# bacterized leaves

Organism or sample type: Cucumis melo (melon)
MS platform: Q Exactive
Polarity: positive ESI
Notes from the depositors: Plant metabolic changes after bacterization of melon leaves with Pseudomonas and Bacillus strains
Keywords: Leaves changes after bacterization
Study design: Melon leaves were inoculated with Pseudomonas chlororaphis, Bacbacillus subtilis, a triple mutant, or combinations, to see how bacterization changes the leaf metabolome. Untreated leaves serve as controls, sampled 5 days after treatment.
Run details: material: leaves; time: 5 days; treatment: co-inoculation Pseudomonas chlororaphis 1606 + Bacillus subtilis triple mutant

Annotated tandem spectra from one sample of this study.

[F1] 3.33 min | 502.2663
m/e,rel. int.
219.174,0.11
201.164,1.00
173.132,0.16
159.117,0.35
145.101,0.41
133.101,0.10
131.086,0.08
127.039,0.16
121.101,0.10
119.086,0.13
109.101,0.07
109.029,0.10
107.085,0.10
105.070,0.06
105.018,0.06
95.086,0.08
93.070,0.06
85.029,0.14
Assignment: C24H40NO10+; most likely C24H36O10 as [M+NH4]+. No structure assigned. Class: Prenol lipids. Confidence 0.98.

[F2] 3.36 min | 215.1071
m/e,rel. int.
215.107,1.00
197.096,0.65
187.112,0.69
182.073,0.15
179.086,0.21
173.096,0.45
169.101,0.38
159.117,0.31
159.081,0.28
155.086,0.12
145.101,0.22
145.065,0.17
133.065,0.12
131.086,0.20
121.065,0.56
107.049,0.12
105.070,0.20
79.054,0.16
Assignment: Composition C14H15O2+; not identified further. May be an in-source fragment. Confidence 1.00.

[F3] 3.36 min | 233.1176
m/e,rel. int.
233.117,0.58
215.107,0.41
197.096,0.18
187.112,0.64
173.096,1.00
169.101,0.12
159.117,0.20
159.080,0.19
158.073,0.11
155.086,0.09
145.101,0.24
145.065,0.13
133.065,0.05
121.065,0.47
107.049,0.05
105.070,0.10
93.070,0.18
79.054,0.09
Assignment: Composition C14H17O3+; not identified further. May be an in-source fragment. Confidence 1.00.

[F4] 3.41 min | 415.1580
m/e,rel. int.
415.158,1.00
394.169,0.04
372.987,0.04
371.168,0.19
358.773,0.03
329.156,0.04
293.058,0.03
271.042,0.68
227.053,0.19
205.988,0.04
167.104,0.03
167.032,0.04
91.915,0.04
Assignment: C17H28NaO10+; most likely C17H28O10 as [M+Na]+. No structure assigned. Confidence 0.93.
Chance of each structure for C17H28O10 [M+Na]+: 0.19 CCCCCCCC(=O)OC1OC(COC(=O)CC(=O)O)C(O)C(O)C1O (in silico); 0.81 not listed

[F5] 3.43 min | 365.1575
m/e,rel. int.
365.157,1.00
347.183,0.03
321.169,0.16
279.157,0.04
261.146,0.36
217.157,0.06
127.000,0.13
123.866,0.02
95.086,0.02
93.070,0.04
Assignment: C17H26NaO7+; most likely C17H26O7 as [M+Na]+. No structure assigned. Confidence 1.00.

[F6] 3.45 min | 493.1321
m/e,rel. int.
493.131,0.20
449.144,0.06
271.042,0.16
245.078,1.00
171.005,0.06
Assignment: C21H26NaO12+; most likely C21H26O12 as [M+Na]+. No structure assigned. Confidence 0.99.
Chance of each structure for C21H26O12 [M+Na]+: 0.14 CCCCOC(=O)c1ccccc1C(=O)OC1OC(COC(=O)CC(=O)O)C(O)C(O)C1O (in silico); 0.86 not listed

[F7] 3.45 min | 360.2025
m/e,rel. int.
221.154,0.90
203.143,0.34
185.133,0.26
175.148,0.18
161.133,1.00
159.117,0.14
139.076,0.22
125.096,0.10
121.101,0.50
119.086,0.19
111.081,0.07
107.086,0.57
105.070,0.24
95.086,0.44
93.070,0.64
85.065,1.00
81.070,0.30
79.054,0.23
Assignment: C17H30NO7+; most likely C17H26O7 as [M+NH4]+. No structure assigned. This ion alone may not settle the call. Confidence 0.93.

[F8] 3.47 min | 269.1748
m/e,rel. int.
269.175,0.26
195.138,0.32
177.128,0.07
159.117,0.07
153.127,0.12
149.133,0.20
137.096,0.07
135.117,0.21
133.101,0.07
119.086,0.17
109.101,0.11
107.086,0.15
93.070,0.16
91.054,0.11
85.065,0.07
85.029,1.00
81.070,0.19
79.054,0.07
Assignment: Composition C15H25O4+; not identified further. Confidence 0.99.

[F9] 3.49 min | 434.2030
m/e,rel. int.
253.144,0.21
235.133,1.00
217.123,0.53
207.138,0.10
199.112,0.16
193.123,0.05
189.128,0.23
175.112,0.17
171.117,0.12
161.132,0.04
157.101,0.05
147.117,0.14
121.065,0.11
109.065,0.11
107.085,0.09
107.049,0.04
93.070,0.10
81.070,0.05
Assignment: C19H32NO10+; most likely C19H28O10 as [M+NH4]+. No structure assigned. Class: Carboxylic acids and derivatives. Confidence 0.97.

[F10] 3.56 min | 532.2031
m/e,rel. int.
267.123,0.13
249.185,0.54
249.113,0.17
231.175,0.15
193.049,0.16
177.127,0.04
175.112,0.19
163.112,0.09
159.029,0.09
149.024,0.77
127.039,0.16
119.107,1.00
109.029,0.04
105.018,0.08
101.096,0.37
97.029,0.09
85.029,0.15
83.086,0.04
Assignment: C23H34NO13+; most likely C23H30O13 as [M+NH4]+. No structure assigned. Confidence 0.86.

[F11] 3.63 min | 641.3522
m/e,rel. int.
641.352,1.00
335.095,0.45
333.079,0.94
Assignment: C31H54NaO12+; most likely C31H54O12 as [M+Na]+. No structure assigned. Class: Prenol lipids. Confidence 0.97.

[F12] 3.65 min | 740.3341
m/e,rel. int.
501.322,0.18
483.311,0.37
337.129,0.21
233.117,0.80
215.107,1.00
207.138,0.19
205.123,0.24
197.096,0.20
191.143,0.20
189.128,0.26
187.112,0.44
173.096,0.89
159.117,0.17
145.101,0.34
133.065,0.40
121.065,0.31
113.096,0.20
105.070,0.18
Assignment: Formula C32H50O18 ([M+NH4]+), rings plus double bonds: 8. No structure assigned.

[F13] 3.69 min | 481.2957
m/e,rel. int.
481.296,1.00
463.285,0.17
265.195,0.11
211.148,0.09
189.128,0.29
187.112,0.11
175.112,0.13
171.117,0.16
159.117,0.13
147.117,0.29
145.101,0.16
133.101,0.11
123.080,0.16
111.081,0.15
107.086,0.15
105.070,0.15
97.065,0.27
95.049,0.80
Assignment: Composition C30H41O5+; not identified further. Class: Steroids and steroid derivatives. Confidence 1.00.

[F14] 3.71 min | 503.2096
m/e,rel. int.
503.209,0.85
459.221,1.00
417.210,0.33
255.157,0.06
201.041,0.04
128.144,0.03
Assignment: C21H36NaO12+; most likely C21H36O12 as [M+Na]+. No structure assigned. Confidence 0.96.

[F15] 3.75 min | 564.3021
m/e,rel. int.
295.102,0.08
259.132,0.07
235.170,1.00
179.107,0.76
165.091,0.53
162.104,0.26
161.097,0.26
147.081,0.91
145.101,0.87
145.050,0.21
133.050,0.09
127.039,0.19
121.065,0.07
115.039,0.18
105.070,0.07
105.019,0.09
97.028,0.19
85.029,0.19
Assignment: C26H46NO12+; most likely C26H42O12 as [M+NH4]+. No structure assigned. Confidence 0.98.

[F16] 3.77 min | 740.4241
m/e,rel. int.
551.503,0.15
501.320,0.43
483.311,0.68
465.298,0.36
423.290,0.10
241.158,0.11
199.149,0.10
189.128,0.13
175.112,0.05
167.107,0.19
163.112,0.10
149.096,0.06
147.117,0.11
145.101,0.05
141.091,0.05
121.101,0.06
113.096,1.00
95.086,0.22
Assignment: C38H62NO13+; most likely C38H58O13 as [M+NH4]+. No structure assigned. Class: Steroids and steroid derivatives. Confidence 0.98.
Chance of each structure for C38H58O13 [M+NH4]+: 0.26 Arvenin II, CC(=O)OC(C)(C)CCC(=O)C(C)(O)C1C(O)CC2(C)C3CC=C4C(CC(OC5OC(CO)C(O)C(O)C5O)C(=O)C4(C)C)C3(C)C(=O)CC12C; 0.74 not listed

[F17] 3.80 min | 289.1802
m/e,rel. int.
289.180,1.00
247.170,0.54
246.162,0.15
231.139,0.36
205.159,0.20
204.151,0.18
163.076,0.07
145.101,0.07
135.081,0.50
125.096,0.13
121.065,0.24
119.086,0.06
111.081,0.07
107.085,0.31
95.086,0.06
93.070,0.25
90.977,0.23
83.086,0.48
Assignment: Composition C18H25O3+; not identified further. Confidence 1.00.

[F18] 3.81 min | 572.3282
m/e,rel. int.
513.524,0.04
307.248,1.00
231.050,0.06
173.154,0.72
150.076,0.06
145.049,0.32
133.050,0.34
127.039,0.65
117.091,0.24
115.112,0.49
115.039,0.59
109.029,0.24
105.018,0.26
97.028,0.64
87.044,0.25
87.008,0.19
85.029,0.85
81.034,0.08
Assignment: C25H50NO13+; most likely C25H46O13 as [M+NH4]+. No structure assigned. Confidence 0.95.

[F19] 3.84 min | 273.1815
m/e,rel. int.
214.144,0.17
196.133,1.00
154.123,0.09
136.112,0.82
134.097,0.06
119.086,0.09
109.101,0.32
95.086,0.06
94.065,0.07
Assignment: C13H25N2O4+; most likely C13H21NO4 as [M+NH4]+. No structure assigned. Confidence 0.97.

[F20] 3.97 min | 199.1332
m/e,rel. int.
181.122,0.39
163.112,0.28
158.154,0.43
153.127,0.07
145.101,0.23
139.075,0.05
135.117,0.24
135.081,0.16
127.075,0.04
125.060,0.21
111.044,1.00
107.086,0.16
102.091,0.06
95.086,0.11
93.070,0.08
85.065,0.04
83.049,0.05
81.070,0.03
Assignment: C11H19O3+; most likely C11H18O3 as [M+H]+. No structure assigned. Confidence 0.96.
